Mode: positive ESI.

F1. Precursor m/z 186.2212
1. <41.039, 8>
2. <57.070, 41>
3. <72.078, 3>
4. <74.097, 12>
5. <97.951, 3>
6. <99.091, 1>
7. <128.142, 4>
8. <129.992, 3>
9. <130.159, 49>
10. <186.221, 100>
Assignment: Ion formula C12H28N+; adduct and structure open.
Annotated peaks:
41.039 C3H5+
57.070 C4H9+
74.097 C4H12N+
130.159 C8H20N+ loss of C4H8
186.221 C12H28N+ (precursor)

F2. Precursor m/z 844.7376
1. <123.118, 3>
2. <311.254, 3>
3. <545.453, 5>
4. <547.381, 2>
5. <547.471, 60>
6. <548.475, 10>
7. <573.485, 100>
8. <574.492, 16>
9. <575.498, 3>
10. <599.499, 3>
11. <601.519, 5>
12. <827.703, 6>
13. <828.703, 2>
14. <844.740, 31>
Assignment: [M+NH4]+ of TG 50:4, C53H94O6 (rule-based lipid annotation).
Annotated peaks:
545.453 C35H61O4+
547.471 C35H63O4+
573.485 C37H65O4+
601.519 C39H69O4+
844.740 C53H98NO6+ (precursor)

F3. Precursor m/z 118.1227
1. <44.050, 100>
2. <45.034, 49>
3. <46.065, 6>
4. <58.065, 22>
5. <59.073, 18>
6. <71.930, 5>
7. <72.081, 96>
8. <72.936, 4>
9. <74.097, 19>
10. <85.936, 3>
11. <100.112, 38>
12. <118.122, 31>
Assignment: [M+H]+, C6H15NO, CCN(CC)CCO, N,N-Diethylethanolamine [level 2]. (Organic nitrogen compounds > Organonitrogen compounds).
Annotated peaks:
44.050 C2H6N+ loss of C4H10O
45.034 C2H5O+ loss of C4H11N
46.065 C2H8N+ loss of C4H8O
58.065 C3H8N+ loss of C3H8O
72.081 C4H10N+ loss of C2H6O
74.097 C4H12N+ loss of C2H4O
100.112 C6H14N+ loss of H2O
118.122 C6H16NO+ (precursor)

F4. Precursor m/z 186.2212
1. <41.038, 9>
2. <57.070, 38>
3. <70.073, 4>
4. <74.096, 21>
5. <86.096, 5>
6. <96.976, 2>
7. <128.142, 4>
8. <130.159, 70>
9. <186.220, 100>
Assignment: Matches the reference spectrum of Tributylamine. Formula C12H27N, ion [M+H]+, structure CCCCN(CCCC)CCCC.
Annotated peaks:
57.070 C4H9+ (*CCCC)
74.096 C4H12N+
86.096 C5H12N+
130.159 C8H20N+ (*N(CCCC)CCCC)
186.220 C12H28N+ (precursor)

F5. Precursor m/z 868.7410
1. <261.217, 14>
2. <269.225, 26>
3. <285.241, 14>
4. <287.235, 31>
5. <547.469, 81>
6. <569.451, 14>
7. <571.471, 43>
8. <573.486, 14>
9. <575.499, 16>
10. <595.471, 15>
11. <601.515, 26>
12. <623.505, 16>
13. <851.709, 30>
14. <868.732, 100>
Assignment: Lipid: TG 52:6 (C55H94O6, [M+NH4]+).
Annotated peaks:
269.225 C20H29+
285.241 C17H33O3+
287.235 C20H31O+
547.469 C35H63O4+
571.471 C37H63O4+
573.486 C37H65O4+
595.471 C39H63O4+
851.709 C55H95O6+ loss of NH3
868.732 C55H98NO6+ (precursor)

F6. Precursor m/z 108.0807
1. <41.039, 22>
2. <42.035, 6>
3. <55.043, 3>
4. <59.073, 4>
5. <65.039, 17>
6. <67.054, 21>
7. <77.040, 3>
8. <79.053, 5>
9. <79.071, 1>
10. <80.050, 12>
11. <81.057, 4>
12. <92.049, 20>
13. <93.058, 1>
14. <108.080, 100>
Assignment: C7H9N, [M+H]+: 2,6-Dimethylpyridine or an isomer (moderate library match). Cc1cccc(C)n1.
Annotated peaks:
41.039 C3H5+ loss of C4H5N
42.035 C2H4N+ loss of C5H6
65.039 C5H5+ loss of C2H5N
67.054 C5H7+ loss of C2H3N
92.049 C6H6N+ loss of CH4
108.080 C7H10N+ (precursor)

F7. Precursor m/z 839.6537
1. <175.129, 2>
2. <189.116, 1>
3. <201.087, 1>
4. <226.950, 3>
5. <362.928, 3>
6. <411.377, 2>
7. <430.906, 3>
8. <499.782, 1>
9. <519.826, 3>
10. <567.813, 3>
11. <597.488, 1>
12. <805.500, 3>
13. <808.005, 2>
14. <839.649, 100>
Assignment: Not annotated.

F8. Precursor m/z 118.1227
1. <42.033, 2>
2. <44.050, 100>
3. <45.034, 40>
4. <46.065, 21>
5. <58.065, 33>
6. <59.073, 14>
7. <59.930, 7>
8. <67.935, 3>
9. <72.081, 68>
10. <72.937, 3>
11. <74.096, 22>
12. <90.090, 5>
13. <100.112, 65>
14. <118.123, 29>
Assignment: [M+H]+, C6H15NO, CCN(CC)CCO, N,N-Diethylethanolamine [level 2].
Annotated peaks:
44.050 C2H6N+ loss of C4H10O
45.034 C2H5O+ loss of C4H11N
46.065 C2H8N+ loss of C4H8O
58.065 C3H8N+ loss of C3H8O
72.081 C4H10N+ loss of C2H6O
74.096 C4H12N+ loss of C2H4O
100.112 C6H14N+ loss of H2O
118.123 C6H16NO+ (precursor)

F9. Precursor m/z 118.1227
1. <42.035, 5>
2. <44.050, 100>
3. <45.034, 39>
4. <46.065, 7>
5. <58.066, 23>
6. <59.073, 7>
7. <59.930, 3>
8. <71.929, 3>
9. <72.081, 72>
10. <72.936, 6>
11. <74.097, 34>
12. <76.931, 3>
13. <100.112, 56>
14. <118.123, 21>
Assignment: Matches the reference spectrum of N,N-Diethylethanolamine. Formula C6H15NO, ion [M+H]+, structure CCN(CC)CCO.
Annotated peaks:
44.050 C2H6N+ loss of C4H10O
45.034 C2H5O+ loss of C4H11N
46.065 C2H8N+ loss of C4H8O
58.066 C3H8N+ loss of C3H8O
72.081 C4H10N+ loss of C2H6O
74.097 C4H12N+ loss of C2H4O
100.112 C6H14N+ loss of H2O
118.123 C6H16NO+ (precursor)

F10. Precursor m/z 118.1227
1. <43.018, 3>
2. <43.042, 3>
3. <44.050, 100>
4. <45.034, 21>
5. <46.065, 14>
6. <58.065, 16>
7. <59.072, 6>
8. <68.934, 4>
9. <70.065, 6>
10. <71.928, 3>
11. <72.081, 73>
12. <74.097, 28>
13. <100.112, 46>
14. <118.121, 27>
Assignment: Neutral formula C6H15NO ([M+H]+); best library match N,N-Diethylethanolamine, SMILES C(CO)N(CC)CC. Compound class: Organic nitrogen compounds > Organonitrogen compounds.
Annotated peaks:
44.050 C2H6N+ loss of C4H10O
45.034 C2H5O+ loss of C4H11N
46.065 C2H8N+ loss of C4H8O
58.065 C3H8N+ loss of C3H8O
70.065 C4H8N+ loss of C2H8O
72.081 C4H10N+ loss of C2H6O
74.097 C4H12N+ loss of C2H4O
100.112 C6H14N+ loss of H2O
118.121 C6H16NO+ (precursor)

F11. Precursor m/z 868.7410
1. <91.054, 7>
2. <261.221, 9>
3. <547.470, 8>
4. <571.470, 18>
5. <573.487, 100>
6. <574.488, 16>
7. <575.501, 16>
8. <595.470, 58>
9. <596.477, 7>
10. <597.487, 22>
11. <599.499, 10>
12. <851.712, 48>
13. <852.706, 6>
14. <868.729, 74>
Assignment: Lipid: TG 52:6 (C55H94O6, [M+NH4]+).
Annotated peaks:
91.054 C7H7+
261.221 C18H29O+
547.470 C35H63O4+
571.470 C37H63O4+
573.487 C37H65O4+
575.501 C37H67O4+
595.470 C39H63O4+
597.487 C39H65O4+
851.712 C55H95O6+ loss of NH3
852.706 C54H94NO6+ loss of CH4
868.729 C55H98NO6+ (precursor)

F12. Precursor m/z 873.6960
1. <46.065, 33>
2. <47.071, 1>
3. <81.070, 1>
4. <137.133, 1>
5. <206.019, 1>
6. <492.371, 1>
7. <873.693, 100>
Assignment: Not annotated.

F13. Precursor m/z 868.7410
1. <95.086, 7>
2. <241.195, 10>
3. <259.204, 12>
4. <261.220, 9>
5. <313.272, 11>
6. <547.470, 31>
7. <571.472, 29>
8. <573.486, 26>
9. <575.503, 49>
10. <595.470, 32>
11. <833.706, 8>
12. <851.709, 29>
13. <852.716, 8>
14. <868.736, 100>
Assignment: Lipid: TG 52:6 (C55H94O6, [M+NH4]+).
Annotated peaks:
95.086 C7H11+
241.195 C18H25+
259.204 C18H27O+
261.220 C18H29O+
313.272 C19H37O3+
547.470 C35H63O4+
571.472 C37H63O4+
573.486 C37H65O4+
575.503 C37H67O4+
595.470 C39H63O4+
851.709 C55H95O6+ loss of NH3
868.736 C55H98NO6+ (precursor)

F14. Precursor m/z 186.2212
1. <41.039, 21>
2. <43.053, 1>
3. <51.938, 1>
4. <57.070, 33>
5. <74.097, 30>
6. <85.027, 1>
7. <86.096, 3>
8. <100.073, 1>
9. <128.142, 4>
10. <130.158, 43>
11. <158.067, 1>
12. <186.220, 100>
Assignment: Ion formula C12H28N+; adduct and structure open. Likely class: Organonitrogen compounds.
Annotated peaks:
41.039 C3H5+
57.070 C4H9+
74.097 C4H12N+
86.096 C5H12N+
128.142 C8H18N+ loss of C4H10
130.158 C8H20N+ loss of C4H8
186.220 C12H28N+ (precursor)

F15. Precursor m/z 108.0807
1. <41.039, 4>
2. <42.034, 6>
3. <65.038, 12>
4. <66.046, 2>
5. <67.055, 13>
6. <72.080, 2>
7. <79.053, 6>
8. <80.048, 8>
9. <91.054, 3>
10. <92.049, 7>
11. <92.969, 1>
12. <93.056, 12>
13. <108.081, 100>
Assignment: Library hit: 2,6-Dimethylpyridine; C7H9N; [M+H]+; Cc1cccc(C)n1.
Annotated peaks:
41.039 C3H5+ loss of C4H5N
42.034 C2H4N+ loss of C5H6
65.038 C5H5+ loss of C2H5N
67.055 C5H7+ loss of C2H3N
79.053 C6H7+ loss of CH3N
92.049 C6H6N+ loss of CH4
93.056 C6H7N+•
108.081 C7H10N+ (precursor)

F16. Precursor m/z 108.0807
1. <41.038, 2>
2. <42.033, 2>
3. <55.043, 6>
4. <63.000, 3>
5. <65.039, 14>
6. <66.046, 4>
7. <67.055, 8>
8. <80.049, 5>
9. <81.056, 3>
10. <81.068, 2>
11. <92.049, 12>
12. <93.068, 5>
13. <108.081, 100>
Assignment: Formula C7H9N, ion [M+H]+. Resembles 2,6-Dimethylpyridine (Cc1cccc(C)n1) but not peak for peak; possibly an isomer.
Annotated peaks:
41.038 C3H5+ loss of C4H5N
42.033 C2H4N+ loss of C5H6
65.039 C5H5+ loss of C2H5N
67.055 C5H7+ loss of C2H3N
80.049 C5H6N+ loss of C2H4
92.049 C6H6N+ loss of CH4
108.081 C7H10N+ (precursor)

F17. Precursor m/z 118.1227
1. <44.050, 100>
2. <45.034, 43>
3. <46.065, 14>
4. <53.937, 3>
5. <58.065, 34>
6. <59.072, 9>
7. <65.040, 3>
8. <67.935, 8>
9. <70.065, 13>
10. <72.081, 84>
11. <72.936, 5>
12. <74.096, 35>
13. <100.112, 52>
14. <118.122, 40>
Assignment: Level 2: N,N-Diethylethanolamine | C6H15NO | [M+H]+ | CCN(CC)CCO. Class: Organic nitrogen compounds / Organonitrogen compounds.
Annotated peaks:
44.050 C2H6N+ loss of C4H10O
45.034 C2H5O+ loss of C4H11N
46.065 C2H8N+ loss of C4H8O
58.065 C3H8N+ loss of C3H8O
70.065 C4H8N+ loss of C2H8O
72.081 C4H10N+ loss of C2H6O
74.096 C4H12N+ loss of C2H4O
100.112 C6H14N+ loss of H2O
118.122 C6H16NO+ (precursor)

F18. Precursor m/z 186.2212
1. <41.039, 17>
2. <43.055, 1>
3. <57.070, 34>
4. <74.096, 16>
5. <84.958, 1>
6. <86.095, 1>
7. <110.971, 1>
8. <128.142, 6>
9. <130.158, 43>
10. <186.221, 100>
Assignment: Ion formula C12H28N+; adduct and structure open. Likely class: Organonitrogen compounds.
Annotated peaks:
41.039 C3H5+
57.070 C4H9+
74.096 C4H12N+
130.158 C8H20N+ loss of C4H8
186.221 C12H28N+ (precursor)

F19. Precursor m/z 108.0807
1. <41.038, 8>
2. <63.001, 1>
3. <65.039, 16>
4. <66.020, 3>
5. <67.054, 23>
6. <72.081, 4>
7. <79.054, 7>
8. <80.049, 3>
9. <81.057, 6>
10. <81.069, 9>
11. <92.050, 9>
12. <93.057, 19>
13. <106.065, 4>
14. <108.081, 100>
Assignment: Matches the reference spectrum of 2,6-Dimethylpyridine. Formula C7H9N, ion [M+H]+, structure Cc1cccc(C)n1. Could also be 3,5-Dimethylpyridine (Cc1cncc(C)c1). (Organoheterocyclic compounds > Pyridines and derivatives).
Annotated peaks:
41.038 C3H5+ loss of C4H5N
65.039 C5H5+ loss of C2H5N
67.054 C5H7+ loss of C2H3N
79.054 C6H7+ loss of CH3N
80.049 C5H6N+ loss of C2H4
93.057 C6H7N+•
108.081 C7H10N+ (precursor)

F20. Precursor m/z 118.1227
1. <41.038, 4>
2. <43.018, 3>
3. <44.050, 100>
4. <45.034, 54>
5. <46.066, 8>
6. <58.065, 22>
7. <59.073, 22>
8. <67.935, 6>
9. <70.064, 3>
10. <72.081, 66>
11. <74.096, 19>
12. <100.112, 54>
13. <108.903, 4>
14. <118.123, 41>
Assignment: Neutral formula C6H15NO ([M+H]+); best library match N,N-Diethylethanolamine, SMILES CCN(CC)CCO.
Annotated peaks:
44.050 C2H6N+ loss of C4H10O
45.034 C2H5O+ loss of C4H11N
46.066 C2H8N+ loss of C4H8O
58.065 C3H8N+ loss of C3H8O
70.064 C4H8N+ loss of C2H8O
72.081 C4H10N+ loss of C2H6O
74.096 C4H12N+ loss of C2H4O
100.112 C6H14N+ loss of H2O
118.123 C6H16NO+ (precursor)

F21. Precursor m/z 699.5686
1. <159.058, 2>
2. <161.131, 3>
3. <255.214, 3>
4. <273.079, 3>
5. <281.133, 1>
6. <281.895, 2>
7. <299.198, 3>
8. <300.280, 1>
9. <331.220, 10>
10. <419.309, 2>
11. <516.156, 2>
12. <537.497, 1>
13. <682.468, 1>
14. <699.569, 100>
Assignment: No confident match or formula.

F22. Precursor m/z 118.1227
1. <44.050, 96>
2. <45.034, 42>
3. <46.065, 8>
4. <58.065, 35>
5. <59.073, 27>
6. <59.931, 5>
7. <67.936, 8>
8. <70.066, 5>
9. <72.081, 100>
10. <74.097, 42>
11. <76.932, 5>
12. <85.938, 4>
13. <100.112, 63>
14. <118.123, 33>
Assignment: [M+H]+, C6H15NO, CCN(CC)CCO, N,N-Diethylethanolamine [level 2].
Annotated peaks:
44.050 C2H6N+ loss of C4H10O
45.034 C2H5O+ loss of C4H11N
46.065 C2H8N+ loss of C4H8O
58.065 C3H8N+ loss of C3H8O
72.081 C4H10N+ loss of C2H6O
74.097 C4H12N+ loss of C2H4O
100.112 C6H14N+ loss of H2O
118.123 C6H16NO+ (precursor)

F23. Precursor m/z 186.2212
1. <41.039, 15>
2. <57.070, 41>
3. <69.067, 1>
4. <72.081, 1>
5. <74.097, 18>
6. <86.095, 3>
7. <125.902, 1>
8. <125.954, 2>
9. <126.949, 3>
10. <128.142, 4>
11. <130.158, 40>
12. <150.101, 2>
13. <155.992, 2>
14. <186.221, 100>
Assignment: Ion formula C12H28N+; adduct and structure open. Likely class: Organonitrogen compounds.
Annotated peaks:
41.039 C3H5+
57.070 C4H9+
74.097 C4H12N+
86.095 C5H12N+
130.158 C8H20N+ loss of C4H8
186.221 C12H28N+ (precursor)

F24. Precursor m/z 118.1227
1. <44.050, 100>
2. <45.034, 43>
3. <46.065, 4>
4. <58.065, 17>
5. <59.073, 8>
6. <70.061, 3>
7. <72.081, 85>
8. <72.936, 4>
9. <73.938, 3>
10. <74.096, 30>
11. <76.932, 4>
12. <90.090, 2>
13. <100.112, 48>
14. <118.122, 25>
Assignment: [M+H]+, C6H15NO, CCN(CC)CCO, N,N-Diethylethanolamine [level 2]. Class: Organonitrogen compounds.
Annotated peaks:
44.050 C2H6N+ loss of C4H10O
45.034 C2H5O+ loss of C4H11N
46.065 C2H8N+ loss of C4H8O
58.065 C3H8N+ loss of C3H8O
72.081 C4H10N+ loss of C2H6O
74.096 C4H12N+ loss of C2H4O
100.112 C6H14N+ loss of H2O
118.122 C6H16NO+ (precursor)

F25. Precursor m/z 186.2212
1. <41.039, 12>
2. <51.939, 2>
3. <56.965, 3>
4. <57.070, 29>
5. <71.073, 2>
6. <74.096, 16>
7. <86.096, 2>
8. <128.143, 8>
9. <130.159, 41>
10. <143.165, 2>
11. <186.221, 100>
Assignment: Level 2: Tributylamine | C12H27N | [M+H]+ | N(CCCC)(CCCC)CCCC.
Annotated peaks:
57.070 C4H9+ (*CCCC)
74.096 C4H12N+
86.096 C5H12N+
128.143 C8H18N+ (*N(CCCC)CCCC)
130.159 C8H20N+ (*N(CCCC)CCCC)
186.221 C12H28N+ (precursor)

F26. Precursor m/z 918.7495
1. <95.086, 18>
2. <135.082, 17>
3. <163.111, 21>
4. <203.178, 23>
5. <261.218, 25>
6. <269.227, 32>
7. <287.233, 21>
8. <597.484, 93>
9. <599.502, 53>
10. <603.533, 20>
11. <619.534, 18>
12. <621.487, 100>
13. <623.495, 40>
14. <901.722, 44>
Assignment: Level 4: C59H100NO6+.
Annotated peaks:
95.086 C7H11+
163.111 C11H15O+
269.227 C20H29+
599.502 C39H67O4+
603.533 C39H71O4+
621.487 C41H65O4+

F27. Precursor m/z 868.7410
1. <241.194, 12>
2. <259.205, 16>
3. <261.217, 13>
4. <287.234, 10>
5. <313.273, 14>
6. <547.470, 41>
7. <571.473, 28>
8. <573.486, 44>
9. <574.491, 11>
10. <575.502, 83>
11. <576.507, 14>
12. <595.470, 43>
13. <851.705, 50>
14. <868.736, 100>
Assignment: triacylglycerol; TG 52:6; C55H94O6; [M+NH4]+.
Annotated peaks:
241.194 C18H25+
259.205 C18H27O+
313.273 C19H37O3+
547.470 C35H63O4+
571.473 C37H63O4+
573.486 C37H65O4+
575.502 C37H67O4+
595.470 C39H63O4+
868.736 C55H98NO6+ (precursor)

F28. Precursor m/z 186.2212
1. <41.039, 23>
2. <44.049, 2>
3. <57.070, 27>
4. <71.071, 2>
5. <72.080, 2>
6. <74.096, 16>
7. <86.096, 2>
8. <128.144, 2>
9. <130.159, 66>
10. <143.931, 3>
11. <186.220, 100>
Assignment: C12H27N, seen as [M+H]+. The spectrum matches Tributylamine, CCCCN(CCCC)CCCC (MSI level 2).
Annotated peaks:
57.070 C4H9+ (*CCCC)
72.080 C4H10N+
74.096 C4H12N+
86.096 C5H12N+
130.159 C8H20N+ (*N(CCCC)CCCC)
186.220 C12H28N+ (precursor)

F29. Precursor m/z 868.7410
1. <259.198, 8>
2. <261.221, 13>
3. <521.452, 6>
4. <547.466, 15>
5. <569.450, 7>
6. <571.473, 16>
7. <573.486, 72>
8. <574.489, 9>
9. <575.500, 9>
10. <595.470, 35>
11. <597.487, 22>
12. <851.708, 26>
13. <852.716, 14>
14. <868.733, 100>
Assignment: Lipid: TG 52:6 (C55H94O6, [M+NH4]+).
Annotated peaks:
261.221 C18H29O+
573.486 C37H65O4+
575.500 C37H67O4+
595.470 C39H63O4+
597.487 C39H65O4+
851.708 C55H95O6+ loss of NH3
852.716 C55H96O6+•
868.733 C55H98NO6+ (precursor)

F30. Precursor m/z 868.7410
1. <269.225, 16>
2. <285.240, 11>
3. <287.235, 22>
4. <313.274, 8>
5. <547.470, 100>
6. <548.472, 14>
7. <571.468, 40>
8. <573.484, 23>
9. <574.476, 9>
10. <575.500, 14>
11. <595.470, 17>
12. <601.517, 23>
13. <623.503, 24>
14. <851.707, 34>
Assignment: Lipid: TG 52:6 (C55H94O6, [M+NH4]+).
Annotated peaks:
269.225 C20H29+
313.274 C19H37O3+
547.470 C35H63O4+
575.500 C37H67O4+
595.470 C39H63O4+
601.517 C39H69O4+
623.503 C41H67O4+
851.707 C55H95O6+ loss of NH3

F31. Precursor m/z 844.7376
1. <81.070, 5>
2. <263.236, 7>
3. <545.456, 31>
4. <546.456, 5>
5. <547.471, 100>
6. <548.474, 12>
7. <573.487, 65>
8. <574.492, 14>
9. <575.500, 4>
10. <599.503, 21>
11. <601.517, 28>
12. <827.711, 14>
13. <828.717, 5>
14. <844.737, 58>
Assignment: Level 3: TG 50:4 | C53H94O6 | [M+NH4]+.
Annotated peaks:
81.070 C6H9+
263.236 C18H31O+
545.456 C35H61O4+
547.471 C35H63O4+
573.487 C37H65O4+
599.503 C39H67O4+
601.517 C39H69O4+
827.711 C53H95O6+ loss of NH3
844.737 C53H98NO6+ (precursor)

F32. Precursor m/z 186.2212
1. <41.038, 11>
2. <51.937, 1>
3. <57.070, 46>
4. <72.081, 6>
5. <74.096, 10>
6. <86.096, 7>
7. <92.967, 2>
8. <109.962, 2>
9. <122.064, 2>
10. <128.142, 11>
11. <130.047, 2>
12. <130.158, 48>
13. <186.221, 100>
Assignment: Ion formula C12H28N+; adduct and structure open.
Annotated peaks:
41.038 C3H5+
57.070 C4H9+
72.081 C4H10N+
74.096 C4H12N+
86.096 C5H12N+
130.158 C8H20N+ loss of C4H8
186.221 C12H28N+ (precursor)

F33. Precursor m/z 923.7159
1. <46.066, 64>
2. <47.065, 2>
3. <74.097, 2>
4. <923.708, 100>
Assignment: Unassigned.

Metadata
Organism: Homo sapiens
MS platform: 6545 Q-TOF LC/MS
Title: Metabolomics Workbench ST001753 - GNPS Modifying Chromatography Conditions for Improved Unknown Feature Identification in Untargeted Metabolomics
